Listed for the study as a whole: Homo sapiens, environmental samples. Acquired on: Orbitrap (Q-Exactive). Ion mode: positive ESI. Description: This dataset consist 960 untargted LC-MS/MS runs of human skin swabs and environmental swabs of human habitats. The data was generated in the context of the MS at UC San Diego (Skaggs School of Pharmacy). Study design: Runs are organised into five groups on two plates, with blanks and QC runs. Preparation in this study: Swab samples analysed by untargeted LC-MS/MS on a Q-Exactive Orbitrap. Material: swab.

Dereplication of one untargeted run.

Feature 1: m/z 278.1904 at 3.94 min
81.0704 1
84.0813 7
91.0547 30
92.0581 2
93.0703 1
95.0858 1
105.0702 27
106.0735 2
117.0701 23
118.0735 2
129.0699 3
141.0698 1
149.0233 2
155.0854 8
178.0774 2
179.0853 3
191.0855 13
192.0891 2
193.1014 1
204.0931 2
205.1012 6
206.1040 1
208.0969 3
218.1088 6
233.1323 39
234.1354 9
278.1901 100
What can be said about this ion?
Ion formula C20H24N+; adduct and structure open. Estimated probability 1.00.
Peak assignments: 84.0813 = C5H10N+; 91.0547 = C7H7+; 105.0702 = C8H9+; 117.0701 = C9H9+; 129.0699 = C10H9+; 155.0854 = C12H11+; 179.0853 = C14H11+ (loss of C6H13N); 191.0855 = C15H11+ (loss of C5H13N); 205.1012 = C16H13+ (loss of C4H11N); 218.1088 = C17H14+•; 233.1323 = C18H17+ (loss of C2H7N); 278.1901 = C20H24N+ precursor

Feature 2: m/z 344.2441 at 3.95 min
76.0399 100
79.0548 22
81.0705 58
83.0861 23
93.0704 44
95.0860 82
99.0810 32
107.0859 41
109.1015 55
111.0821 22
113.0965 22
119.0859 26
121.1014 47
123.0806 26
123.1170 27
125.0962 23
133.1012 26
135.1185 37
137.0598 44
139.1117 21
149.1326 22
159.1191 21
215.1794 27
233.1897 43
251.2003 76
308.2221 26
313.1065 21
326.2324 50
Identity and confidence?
Likely formula C18H33NO5 ([M+H]+, ion C18H34NO5+). Class: Carboxylic acids and derivatives. Estimated probability 0.98.
Peak assignments: 76.0399 = C2H6NO2+; 79.0548 = C6H7+; 81.0705 = C6H9+; 83.0861 = C6H11+; 93.0704 = C7H9+; 95.0860 = C7H11+; 99.0810 = C6H11O+; 107.0859 = C8H11+; 109.1015 = C8H13+; 113.0965 = C7H13O+; 119.0859 = C9H11+; 121.1014 = C9H13+; 123.0806 = C8H11O+; 123.1170 = C9H15+; 125.0962 = C8H13O+; 133.1012 = C10H13+; 137.0598 = C8H9O2+; 139.1117 = C9H15O+; 149.1326 = C11H17+; 215.1794 = C16H23+; 233.1897 = C16H25O+; 251.2003 = C16H27O2+ (loss of C2H7NO3); 308.2221 = C18H30NO3+ (loss of 2 H2O); 326.2324 = C18H32NO4+ (loss of H2O)
Ranked candidates for C18H33NO5 [M+H]+: O=C(O)CNC(=O)CCCCCCCCC(=O)CCCCCCO (in silico): 9%; 16-(carboxymethylamino)-16-oxohexadecanoic acid, O=C(O)CCCCCCCCCCCCCCC(=O)NCC(=O)O (in silico): 3%; something else: 88%

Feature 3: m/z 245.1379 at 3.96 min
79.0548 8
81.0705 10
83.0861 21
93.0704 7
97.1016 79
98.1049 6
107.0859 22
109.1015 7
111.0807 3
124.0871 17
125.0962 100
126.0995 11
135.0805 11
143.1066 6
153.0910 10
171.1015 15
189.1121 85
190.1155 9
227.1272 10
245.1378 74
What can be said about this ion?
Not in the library, but it fragments like Diethyl 2-methyl-3-oxosuccinate (CCOC(=O)C(=O)C(C)C(=O)OCC) offset by +42.0470 = +C3H6. Likely C12H20O5, observed as [M+H]+. The scaffold is a hypothesis.
Peak assignments: 79.0548 = C6H7+; 81.0705 = C6H9+; 83.0861 = C6H11+; 93.0704 = C7H9+; 97.1016 = C7H13+; 107.0859 = C8H11+; 109.1015 = C8H13+; 111.0807 = C7H11O+; 125.0962 = C8H13O+; 135.0805 = C9H11O+; 153.0910 = C9H13O2+ (loss of C3H8O3); 171.1015 = C9H15O3+ (loss of C3H6O2); 189.1121 = C9H17O4+ (loss of C3H4O); 245.1378 = C12H21O5+ precursor

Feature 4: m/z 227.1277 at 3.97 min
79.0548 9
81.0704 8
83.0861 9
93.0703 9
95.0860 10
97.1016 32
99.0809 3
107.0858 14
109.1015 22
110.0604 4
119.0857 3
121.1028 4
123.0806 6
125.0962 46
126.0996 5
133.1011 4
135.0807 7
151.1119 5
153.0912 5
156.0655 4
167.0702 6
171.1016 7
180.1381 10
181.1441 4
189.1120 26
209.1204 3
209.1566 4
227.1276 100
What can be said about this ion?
Ion formula C12H19O4+; adduct and structure open. May be an in-source fragment. Estimated probability 0.99.
Peak assignments: 79.0548 = C6H7+; 81.0704 = C6H9+; 83.0861 = C6H11+; 93.0703 = C7H9+; 95.0860 = C7H11+; 97.1016 = C7H13+; 99.0809 = C6H11O+; 107.0858 = C8H11+; 109.1015 = C8H13+; 119.0857 = C9H11+; 123.0806 = C8H11O+; 125.0962 = C8H13O+; 133.1011 = C10H13+ (loss of C2H6O4); 135.0807 = C9H11O+ (loss of C3H8O3); 151.1119 = C10H15O+ (loss of C2H4O3); 153.0912 = C9H13O2+ (loss of C3H6O2); 167.0702 = C9H11O3+ (loss of C3H8O); 171.1016 = C9H15O3+ (loss of C3H4O); 189.1120 = C9H17O4+ (loss of C3H2); 227.1276 = C12H19O4+ precursor

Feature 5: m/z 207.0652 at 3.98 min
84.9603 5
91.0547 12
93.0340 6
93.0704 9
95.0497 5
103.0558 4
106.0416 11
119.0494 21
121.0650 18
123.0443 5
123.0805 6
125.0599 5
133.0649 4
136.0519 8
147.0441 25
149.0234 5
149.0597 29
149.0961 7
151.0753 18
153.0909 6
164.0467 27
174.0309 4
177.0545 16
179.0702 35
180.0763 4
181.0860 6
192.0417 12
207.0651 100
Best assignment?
Ion formula C11H11O4+; adduct and structure open. Estimated probability 1.00.
Peak assignments: 91.0547 = C7H7+; 93.0340 = C6H5O+; 93.0704 = C7H9+; 95.0497 = C6H7O+; 106.0416 = C7H6O+•; 119.0494 = C8H7O+ (loss of C3H4O3); 121.0650 = C8H9O+ (loss of C3H2O3); 123.0443 = C7H7O2+ (loss of C4H4O2); 123.0805 = C8H11O+ (loss of C3O3); 125.0599 = C7H9O2+ (loss of C4H2O2); 133.0649 = C9H9O+ (loss of C2H2O3); 136.0519 = C8H8O2+•; 147.0441 = C9H7O2+ (loss of C2H4O2); 149.0234 = C8H5O3+ (loss of C3H6O); 149.0597 = C9H9O2+ (loss of C2H2O2); 151.0753 = C9H11O2+ (loss of C2O2); 164.0467 = C9H8O3+•; 174.0309 = C10H6O3+•; 177.0545 = C10H9O3+ (loss of CH2O); 179.0702 = C10H11O3+ (loss of CO); 192.0417 = C10H8O4+•; 207.0651 = C11H11O4+ precursor

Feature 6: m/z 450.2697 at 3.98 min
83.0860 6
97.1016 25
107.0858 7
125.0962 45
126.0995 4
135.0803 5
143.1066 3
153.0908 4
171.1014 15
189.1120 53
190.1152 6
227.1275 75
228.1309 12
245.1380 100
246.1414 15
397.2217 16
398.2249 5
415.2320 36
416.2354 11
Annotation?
Tentative composition C21H40NO9+.
Peak assignments: 83.0860 = C6H11+; 97.1016 = C7H13+; 107.0858 = C8H11+; 125.0962 = C8H13O+; 135.0803 = C9H11O+; 153.0908 = C9H13O2+; 171.1014 = C9H15O3+; 189.1120 = C9H17O4+; 227.1275 = C12H19O4+; 245.1380 = C12H21O5+; 397.2217 = C21H33O7+ (loss of 2 H2O + NH3); 415.2320 = C21H35O8+ (loss of H2O + NH3)

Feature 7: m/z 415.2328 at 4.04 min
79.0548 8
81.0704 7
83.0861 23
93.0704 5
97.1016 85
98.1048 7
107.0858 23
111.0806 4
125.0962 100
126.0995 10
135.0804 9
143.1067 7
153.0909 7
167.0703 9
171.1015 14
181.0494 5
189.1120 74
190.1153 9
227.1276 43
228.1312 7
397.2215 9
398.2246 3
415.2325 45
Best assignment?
Ion formula C21H35O8+; adduct and structure open. Estimated probability 0.94.
Peak assignments: 79.0548 = C6H7+; 81.0704 = C6H9+; 83.0861 = C6H11+; 93.0704 = C7H9+; 97.1016 = C7H13+; 107.0858 = C8H11+; 125.0962 = C8H13O+; 135.0804 = C9H11O+; 143.1067 = C8H15O2+; 153.0909 = C9H13O2+; 167.0703 = C9H11O3+; 171.1015 = C9H15O3+; 181.0494 = C9H9O4+; 189.1120 = C9H17O4+; 227.1276 = C12H19O4+; 397.2215 = C21H33O7+ (loss of H2O); 415.2325 = C21H35O8+ precursor

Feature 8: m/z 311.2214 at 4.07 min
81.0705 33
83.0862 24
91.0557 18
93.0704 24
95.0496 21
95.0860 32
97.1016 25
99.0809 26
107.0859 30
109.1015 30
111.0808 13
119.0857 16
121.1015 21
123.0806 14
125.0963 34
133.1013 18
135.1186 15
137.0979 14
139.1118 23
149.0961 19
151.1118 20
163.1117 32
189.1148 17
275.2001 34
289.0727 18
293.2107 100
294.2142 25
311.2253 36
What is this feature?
Ion formula C18H31O4+; adduct and structure open. May be an in-source fragment. Estimated probability 1.00.
Peak assignments: 81.0705 = C6H9+; 83.0862 = C6H11+; 93.0704 = C7H9+; 95.0496 = C6H7O+; 95.0860 = C7H11+; 97.1016 = C7H13+; 99.0809 = C6H11O+; 107.0859 = C8H11+; 109.1015 = C8H13+; 111.0808 = C7H11O+; 119.0857 = C9H11+; 121.1015 = C9H13+; 123.0806 = C8H11O+; 125.0963 = C8H13O+; 133.1013 = C10H13+; 139.1118 = C9H15O+; 149.0961 = C10H13O+; 151.1118 = C10H15O+; 163.1117 = C11H15O+; 275.2001 = C18H27O2+ (loss of 2 H2O); 293.2107 = C18H29O3+ (loss of H2O); 311.2253 = C18H31O4+ precursor

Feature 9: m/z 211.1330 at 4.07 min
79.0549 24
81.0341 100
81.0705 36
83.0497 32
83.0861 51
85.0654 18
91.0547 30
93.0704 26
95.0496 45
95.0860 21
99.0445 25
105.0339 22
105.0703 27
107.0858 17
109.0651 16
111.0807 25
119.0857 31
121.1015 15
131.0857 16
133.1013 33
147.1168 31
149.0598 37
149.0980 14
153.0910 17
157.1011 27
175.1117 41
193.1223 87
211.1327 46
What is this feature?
Ion formula C12H19O3+; adduct and structure open. Estimated probability 1.00.
Peak assignments: 79.0549 = C6H7+; 81.0341 = C5H5O+; 81.0705 = C6H9+; 83.0497 = C5H7O+; 83.0861 = C6H11+; 85.0654 = C5H9O+; 91.0547 = C7H7+; 93.0704 = C7H9+; 95.0496 = C6H7O+; 95.0860 = C7H11+; 99.0445 = C5H7O2+; 105.0339 = C7H5O+; 105.0703 = C8H9+; 107.0858 = C8H11+; 109.0651 = C7H9O+; 111.0807 = C7H11O+; 119.0857 = C9H11+ (loss of C3H8O3); 121.1015 = C9H13+ (loss of C3H6O3); 131.0857 = C10H11+ (loss of C2H8O3); 133.1013 = C10H13+ (loss of C2H6O3); 147.1168 = C11H15+ (loss of CH2O2 + H2O); 149.0598 = C9H9O2+ (loss of C3H10O); 153.0910 = C9H13O2+ (loss of C3H6O); 157.1011 = C12H13+ (loss of 3 H2O); 175.1117 = C12H15O+ (loss of 2 H2O); 193.1223 = C12H17O2+ (loss of H2O); 211.1327 = C12H19O3+ precursor

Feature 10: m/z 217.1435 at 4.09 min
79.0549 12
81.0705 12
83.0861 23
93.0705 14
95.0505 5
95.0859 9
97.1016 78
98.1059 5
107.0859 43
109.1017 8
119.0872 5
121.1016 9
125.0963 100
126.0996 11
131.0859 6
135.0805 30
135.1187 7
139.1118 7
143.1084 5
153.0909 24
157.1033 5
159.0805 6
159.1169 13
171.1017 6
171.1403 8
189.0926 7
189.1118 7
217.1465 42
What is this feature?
Ion formula C11H21O4+; adduct and structure open. Estimated probability 1.00.
Peak assignments: 79.0549 = C6H7+; 81.0705 = C6H9+; 83.0861 = C6H11+; 93.0705 = C7H9+; 95.0859 = C7H11+; 97.1016 = C7H13+; 107.0859 = C8H11+; 109.1017 = C8H13+; 121.1016 = C9H13+ (loss of C2H8O4); 125.0963 = C8H13O+ (loss of C3H8O3); 131.0859 = C10H11+ (loss of CH10O4); 135.0805 = C9H11O+ (loss of C2H10O3); 139.1118 = C9H15O+ (loss of C2H6O3); 153.0909 = C9H13O2+ (loss of C2H8O2); 171.1017 = C9H15O3+ (loss of C2H6O); 189.1118 = C9H17O4+ (loss of C2H4)

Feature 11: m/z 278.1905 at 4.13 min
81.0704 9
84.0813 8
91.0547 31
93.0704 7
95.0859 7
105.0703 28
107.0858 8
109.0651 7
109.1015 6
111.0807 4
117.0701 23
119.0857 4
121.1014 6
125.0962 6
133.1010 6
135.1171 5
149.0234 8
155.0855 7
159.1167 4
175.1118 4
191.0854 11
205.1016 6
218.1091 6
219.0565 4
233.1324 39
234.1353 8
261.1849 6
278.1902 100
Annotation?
Ion formula C20H24N+; adduct and structure open. Estimated probability 1.00.
Peak assignments: 81.0704 = C6H9+; 84.0813 = C5H10N+; 91.0547 = C7H7+; 93.0704 = C7H9+; 95.0859 = C7H11+; 105.0703 = C8H9+; 107.0858 = C8H11+; 109.1015 = C8H13+; 117.0701 = C9H9+; 119.0857 = C9H11+; 121.1014 = C9H13+; 133.1010 = C10H13+; 135.1171 = C10H15+; 155.0855 = C12H11+; 159.1167 = C12H15+; 191.0854 = C15H11+ (loss of C5H13N); 205.1016 = C16H13+ (loss of C4H11N); 218.1091 = C17H14+•; 233.1324 = C18H17+ (loss of C2H7N); 278.1902 = C20H24N+ precursor

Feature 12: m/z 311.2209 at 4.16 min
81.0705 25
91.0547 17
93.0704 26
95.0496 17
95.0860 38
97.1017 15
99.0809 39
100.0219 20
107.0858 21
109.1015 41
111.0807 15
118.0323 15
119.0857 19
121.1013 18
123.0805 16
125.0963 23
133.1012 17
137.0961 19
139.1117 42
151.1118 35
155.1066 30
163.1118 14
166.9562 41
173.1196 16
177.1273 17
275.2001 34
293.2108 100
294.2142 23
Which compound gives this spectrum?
Ion formula C18H31O4+; adduct and structure open. Estimated probability 1.00.
Peak assignments: 81.0705 = C6H9+; 91.0547 = C7H7+; 93.0704 = C7H9+; 95.0496 = C6H7O+; 95.0860 = C7H11+; 97.1017 = C7H13+; 99.0809 = C6H11O+; 107.0858 = C8H11+; 109.1015 = C8H13+; 111.0807 = C7H11O+; 119.0857 = C9H11+; 121.1013 = C9H13+; 123.0805 = C8H11O+; 125.0963 = C8H13O+; 133.1012 = C10H13+; 137.0961 = C9H13O+; 139.1117 = C9H15O+; 151.1118 = C10H15O+; 155.1066 = C9H15O2+; 163.1118 = C11H15O+; 177.1273 = C12H17O+; 275.2001 = C18H27O2+ (loss of 2 H2O); 293.2108 = C18H29O3+ (loss of H2O)

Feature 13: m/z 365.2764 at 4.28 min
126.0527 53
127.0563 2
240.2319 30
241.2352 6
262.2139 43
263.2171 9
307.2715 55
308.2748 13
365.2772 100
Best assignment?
[M+Na]+ of C19H38N2O3: Lauramidopropyl betaine, CCCCCCCCCCCC(=O)NCCC[N+](C)(C)CC(=O)[O-], or an isomer much like it. Estimated probability 0.93.
Peak assignments: 126.0527 = C4H9NNaO2+; 240.2319 = C15H30NO+; 262.2139 = C15H29NNaO+; 307.2715 = C17H36N2NaO+ (loss of C2H2O2); 365.2772 = C19H38N2NaO3+ precursor
Ranked candidates for C19H38N2O3 [M+Na]+: Lauramidopropyl betaine, CCCCCCCCCCCC(=O)NCCC[N+](C)(C)CC(=O)[O-]: 93%; something else: 7%

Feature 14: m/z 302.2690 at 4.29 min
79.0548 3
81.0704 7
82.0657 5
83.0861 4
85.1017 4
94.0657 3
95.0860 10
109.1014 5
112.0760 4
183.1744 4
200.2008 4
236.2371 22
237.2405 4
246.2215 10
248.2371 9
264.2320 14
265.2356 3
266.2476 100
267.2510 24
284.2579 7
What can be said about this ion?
Likely formula C17H35NO3 ([M+H]+, ion C17H36NO3+). Estimated probability 0.98.
Peak assignments: 81.0704 = C6H9+; 82.0657 = C5H8N+; 83.0861 = C6H11+; 95.0860 = C7H11+; 109.1014 = C8H13+; 236.2371 = C16H30N+ (loss of CH6O3); 248.2371 = C17H30N+ (loss of 3 H2O); 266.2476 = C17H32NO+ (loss of 2 H2O); 284.2579 = C17H34NO2+ (loss of H2O)

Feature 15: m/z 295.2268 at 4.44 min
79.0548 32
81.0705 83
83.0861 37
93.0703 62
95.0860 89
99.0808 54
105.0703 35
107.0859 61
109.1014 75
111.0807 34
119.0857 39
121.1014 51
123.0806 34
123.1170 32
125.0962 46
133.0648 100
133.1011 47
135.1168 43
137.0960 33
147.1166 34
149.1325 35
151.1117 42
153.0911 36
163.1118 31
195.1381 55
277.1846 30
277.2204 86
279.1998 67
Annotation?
Likely formula C18H30O3 ([M+H]+, ion C18H31O3+). Estimated probability 0.92.
Peak assignments: 79.0548 = C6H7+; 81.0705 = C6H9+; 83.0861 = C6H11+; 93.0703 = C7H9+; 95.0860 = C7H11+; 99.0808 = C6H11O+; 105.0703 = C8H9+; 107.0859 = C8H11+; 109.1014 = C8H13+; 111.0807 = C7H11O+; 119.0857 = C9H11+; 121.1014 = C9H13+; 123.0806 = C8H11O+; 123.1170 = C9H15+; 125.0962 = C8H13O+; 133.0648 = C9H9O+; 133.1011 = C10H13+; 135.1168 = C10H15+; 137.0960 = C9H13O+; 147.1166 = C11H15+; 149.1325 = C11H17+; 151.1117 = C10H15O+; 153.0911 = C9H13O2+; 163.1118 = C11H15O+; 195.1381 = C12H19O2+

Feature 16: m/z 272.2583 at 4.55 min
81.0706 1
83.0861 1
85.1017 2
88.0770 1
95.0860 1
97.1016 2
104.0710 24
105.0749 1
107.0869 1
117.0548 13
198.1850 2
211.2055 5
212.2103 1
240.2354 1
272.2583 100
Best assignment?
Ion formula C16H34NO2+; adduct and structure open. Estimated probability 1.00.
Peak assignments: 81.0706 = C6H9+; 83.0861 = C6H11+; 85.1017 = C6H13+; 95.0860 = C7H11+; 97.1016 = C7H13+; 198.1850 = C12H24NO+ (loss of C4H10O); 211.2055 = C14H27O+ (loss of C2H7NO); 272.2583 = C16H34NO2+ precursor

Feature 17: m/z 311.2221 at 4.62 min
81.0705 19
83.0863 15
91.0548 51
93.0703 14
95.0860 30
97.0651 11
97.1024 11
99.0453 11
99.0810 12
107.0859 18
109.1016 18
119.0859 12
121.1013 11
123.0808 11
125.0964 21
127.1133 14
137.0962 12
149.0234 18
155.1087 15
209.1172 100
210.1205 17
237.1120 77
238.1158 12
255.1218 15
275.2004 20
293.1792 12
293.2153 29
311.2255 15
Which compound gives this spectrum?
Ion formula C18H31O4+; adduct and structure open. Estimated probability 1.00.
Peak assignments: 81.0705 = C6H9+; 83.0863 = C6H11+; 91.0548 = C7H7+; 93.0703 = C7H9+; 95.0860 = C7H11+; 97.0651 = C6H9O+; 99.0810 = C6H11O+; 107.0859 = C8H11+; 109.1016 = C8H13+; 119.0859 = C9H11+; 121.1013 = C9H13+; 123.0808 = C8H11O+; 125.0964 = C8H13O+; 137.0962 = C9H13O+; 209.1172 = C12H17O3+; 275.2004 = C18H27O2+ (loss of 2 H2O); 311.2255 = C18H31O4+ precursor

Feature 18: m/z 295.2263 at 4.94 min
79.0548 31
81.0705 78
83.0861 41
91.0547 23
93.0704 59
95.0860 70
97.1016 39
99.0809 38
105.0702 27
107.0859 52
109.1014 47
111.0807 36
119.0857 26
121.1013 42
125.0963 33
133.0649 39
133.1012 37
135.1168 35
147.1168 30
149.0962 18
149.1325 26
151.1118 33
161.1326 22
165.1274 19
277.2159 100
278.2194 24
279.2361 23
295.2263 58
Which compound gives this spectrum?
Ion formula C18H31O3+; adduct and structure open. Estimated probability 1.00.
Peak assignments: 79.0548 = C6H7+; 81.0705 = C6H9+; 83.0861 = C6H11+; 91.0547 = C7H7+; 93.0704 = C7H9+; 95.0860 = C7H11+; 97.1016 = C7H13+; 99.0809 = C6H11O+; 105.0702 = C8H9+; 107.0859 = C8H11+; 109.1014 = C8H13+; 111.0807 = C7H11O+; 119.0857 = C9H11+; 121.1013 = C9H13+; 125.0963 = C8H13O+; 133.0649 = C9H9O+; 133.1012 = C10H13+; 135.1168 = C10H15+; 147.1168 = C11H15+; 149.0962 = C10H13O+; 149.1325 = C11H17+; 151.1118 = C10H15O+; 161.1326 = C12H17+; 165.1274 = C11H17O+; 277.2159 = C18H29O2+ (loss of H2O); 295.2263 = C18H31O3+ precursor

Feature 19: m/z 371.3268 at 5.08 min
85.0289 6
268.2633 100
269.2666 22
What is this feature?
Ion formula C21H43N2O3+; adduct and structure open. Class: Carboxylic acids and derivatives. Estimated probability 1.00.
Peak assignments: 85.0289 = C4H5O2+; 268.2633 = C17H34NO+

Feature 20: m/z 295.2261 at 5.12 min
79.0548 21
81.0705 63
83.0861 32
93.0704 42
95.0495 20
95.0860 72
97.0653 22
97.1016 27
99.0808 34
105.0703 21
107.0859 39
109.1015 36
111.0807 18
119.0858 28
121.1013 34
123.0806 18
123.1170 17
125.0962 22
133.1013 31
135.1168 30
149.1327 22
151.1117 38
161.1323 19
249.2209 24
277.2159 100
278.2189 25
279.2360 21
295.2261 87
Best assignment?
Ion formula C18H31O3+; adduct and structure open. Estimated probability 1.00.
Peak assignments: 79.0548 = C6H7+; 81.0705 = C6H9+; 83.0861 = C6H11+; 93.0704 = C7H9+; 95.0495 = C6H7O+; 95.0860 = C7H11+; 97.0653 = C6H9O+; 97.1016 = C7H13+; 99.0808 = C6H11O+; 105.0703 = C8H9+; 107.0859 = C8H11+; 109.1015 = C8H13+; 111.0807 = C7H11O+; 119.0858 = C9H11+; 121.1013 = C9H13+; 123.0806 = C8H11O+; 123.1170 = C9H15+; 125.0962 = C8H13O+; 133.1013 = C10H13+; 135.1168 = C10H15+; 149.1327 = C11H17+; 151.1117 = C10H15O+; 161.1323 = C12H17+; 249.2209 = C17H29O+ (loss of CH2O2); 277.2159 = C18H29O2+ (loss of H2O); 295.2261 = C18H31O3+ precursor

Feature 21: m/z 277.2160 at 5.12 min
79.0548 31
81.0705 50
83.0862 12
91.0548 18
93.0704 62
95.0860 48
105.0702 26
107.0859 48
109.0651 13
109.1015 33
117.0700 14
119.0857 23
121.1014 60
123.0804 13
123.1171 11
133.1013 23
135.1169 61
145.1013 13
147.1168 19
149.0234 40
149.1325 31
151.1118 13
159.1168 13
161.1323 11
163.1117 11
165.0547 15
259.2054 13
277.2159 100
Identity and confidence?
Ion formula C18H29O2+; adduct and structure open. Estimated probability 1.00.
Peak assignments: 79.0548 = C6H7+; 81.0705 = C6H9+; 83.0862 = C6H11+; 91.0548 = C7H7+; 93.0704 = C7H9+; 95.0860 = C7H11+; 105.0702 = C8H9+; 107.0859 = C8H11+; 109.0651 = C7H9O+; 109.1015 = C8H13+; 117.0700 = C9H9+; 119.0857 = C9H11+; 121.1014 = C9H13+; 123.0804 = C8H11O+; 123.1171 = C9H15+; 133.1013 = C10H13+; 135.1169 = C10H15+; 145.1013 = C11H13+; 147.1168 = C11H15+; 149.1325 = C11H17+; 151.1118 = C10H15O+; 159.1168 = C12H15+; 161.1323 = C12H17+; 163.1117 = C11H15O+; 259.2054 = C18H27O+ (loss of H2O); 277.2159 = C18H29O2+ precursor

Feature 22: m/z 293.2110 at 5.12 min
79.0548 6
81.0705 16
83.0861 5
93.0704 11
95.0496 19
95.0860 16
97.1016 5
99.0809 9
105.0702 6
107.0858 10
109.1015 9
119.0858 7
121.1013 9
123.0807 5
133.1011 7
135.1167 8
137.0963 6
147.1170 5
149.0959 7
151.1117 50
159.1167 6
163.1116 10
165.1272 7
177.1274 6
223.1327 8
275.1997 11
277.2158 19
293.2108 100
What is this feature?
Ion formula C18H29O3+; adduct and structure open. Class: Fatty Acyls. Estimated probability 1.00.
Peak assignments: 79.0548 = C6H7+; 81.0705 = C6H9+; 83.0861 = C6H11+; 93.0704 = C7H9+; 95.0496 = C6H7O+; 95.0860 = C7H11+; 97.1016 = C7H13+; 99.0809 = C6H11O+; 105.0702 = C8H9+; 107.0858 = C8H11+; 109.1015 = C8H13+; 119.0858 = C9H11+; 121.1013 = C9H13+; 123.0807 = C8H11O+; 133.1011 = C10H13+; 135.1167 = C10H15+; 137.0963 = C9H13O+; 147.1170 = C11H15+; 149.0959 = C10H13O+; 151.1117 = C10H15O+; 159.1167 = C12H15+; 163.1116 = C11H15O+; 165.1272 = C11H17O+; 177.1274 = C12H17O+; 223.1327 = C13H19O3+ (loss of C5H10); 293.2108 = C18H29O3+ precursor
